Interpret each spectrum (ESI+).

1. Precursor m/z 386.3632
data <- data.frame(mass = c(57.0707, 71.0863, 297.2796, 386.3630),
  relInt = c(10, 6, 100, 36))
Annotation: Ion formula C23H48NO3+; adduct and structure open. (p = 0.94). tR 576 s.
Assigned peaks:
57.0707 C4H9+
71.0863 C5H11+
297.2796 C19H37O2+ (loss of C4H11NO)
386.3630 C23H48NO3+ (precursor)

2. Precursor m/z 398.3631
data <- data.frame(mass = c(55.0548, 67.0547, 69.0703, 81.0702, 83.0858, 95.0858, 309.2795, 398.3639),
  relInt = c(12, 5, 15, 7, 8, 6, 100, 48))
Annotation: Ion formula C24H48NO3+; adduct and structure open. Class: Fatty Acyls. (p = 1.00). tR 575 s.
Chance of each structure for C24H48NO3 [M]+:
CCCCCCCCC=CCCCCCCCC(=O)OCC[N+](C)(C)CCO 0.46
none of these 0.54
Assigned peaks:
55.0548 C4H7+
67.0547 C5H7+
69.0703 C5H9+
81.0702 C6H9+
83.0858 C6H11+
95.0858 C7H11+
309.2795 C20H37O2+ (loss of C4H11NO)
398.3639 C24H48NO3+ (precursor)

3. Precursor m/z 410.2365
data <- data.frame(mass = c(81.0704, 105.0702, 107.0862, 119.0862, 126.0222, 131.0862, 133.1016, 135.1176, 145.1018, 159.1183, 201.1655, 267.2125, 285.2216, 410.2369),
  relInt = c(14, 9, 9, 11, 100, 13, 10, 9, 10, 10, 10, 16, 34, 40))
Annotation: Tentative: FA 20:5 amide of taurine (C22H35NO4S, [M+H]+). Compound class: N-acyl amide. tR 555 s.
Assigned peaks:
81.0704 C6H9+
105.0702 C8H9+
107.0862 C8H11+
119.0862 C9H11+
126.0222 C2H8NO3S+
131.0862 C10H11+
133.1016 C10H13+
135.1176 C10H15+
145.1018 C11H13+
201.1655 C15H21+
267.2125 C20H27+
285.2216 C20H29O+
410.2369 C22H36NO4S+ (precursor)

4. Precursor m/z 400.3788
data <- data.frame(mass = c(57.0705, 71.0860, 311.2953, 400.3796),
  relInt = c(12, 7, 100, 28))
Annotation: C24H50NO3+; most likely C24H50NO3 as [M]+. No structure assigned. (p = 0.82). tR 583 s.
Chance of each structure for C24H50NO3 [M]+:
2-hydroxyethyl-dimethyl-(2-octadecanoyloxyethyl)azanium, CCCCCCCCCCCCCCCCCC(=O)OCC[N+](C)(C)CCO 0.49
none of these 0.51
Assigned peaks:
57.0705 C4H9+
71.0860 C5H11+
311.2953 C20H39O2+ (loss of C4H11NO)
400.3796 C24H50NO3+ (precursor)

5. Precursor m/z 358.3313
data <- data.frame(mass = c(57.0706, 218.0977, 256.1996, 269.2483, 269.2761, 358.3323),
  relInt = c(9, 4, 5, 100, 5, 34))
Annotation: Ion formula C21H44NO3+; adduct and structure open. (p = 0.93). tR 565 s.
Assigned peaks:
57.0706 C4H9+
269.2483 C17H33O2+ (loss of C4H11NO)
358.3323 C21H44NO3+ (precursor)

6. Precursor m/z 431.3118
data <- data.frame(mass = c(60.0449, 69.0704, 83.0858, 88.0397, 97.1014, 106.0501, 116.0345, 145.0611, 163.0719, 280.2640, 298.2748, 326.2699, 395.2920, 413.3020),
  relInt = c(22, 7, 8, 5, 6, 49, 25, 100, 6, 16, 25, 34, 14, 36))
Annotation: C22H43N2O6+; most likely C22H42N2O6 as [M+H]+. No structure assigned. Class: Carboxylic acids and derivatives. (p = 0.99). tR 567 s.
Chance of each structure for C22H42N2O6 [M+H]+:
N-3-hydroxy-13-methyl-hexadecanoyl glycyl-serine, CC(C)CCCCCCCCCCCC(O)CC(=O)NCC(=O)NC(CO)C(=O)O 0.30
CCCCCCCCCCCCCCC(O)CC(=O)NCC(=O)NC(CO)C(=O)O (in silico) 0.03
CCCC(C)CCCCCCCCCC(O)CC(=O)NCC(=O)NC(CO)C(=O)O 0.03
none of these 0.64
Assigned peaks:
60.0449 C2H6NO+
69.0704 C5H9+
83.0858 C6H11+
88.0397 C3H6NO2+
97.1014 C7H13+
106.0501 C3H8NO3+
116.0345 C4H6NO3+
145.0611 C5H9N2O3+
163.0719 C5H11N2O4+
280.2640 C18H34NO+
298.2748 C18H36NO2+
326.2699 C19H36NO3+
395.2920 C22H39N2O4+ (loss of 2 H2O)
413.3020 C22H41N2O5+ (loss of H2O)

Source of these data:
Species: Cyanobacteria
Acquired on: Q Exactive
Method: Q Exactive positive, data-dependent top 22
Study: Cyanobacteria 2286 metabolomics on Q Exactive
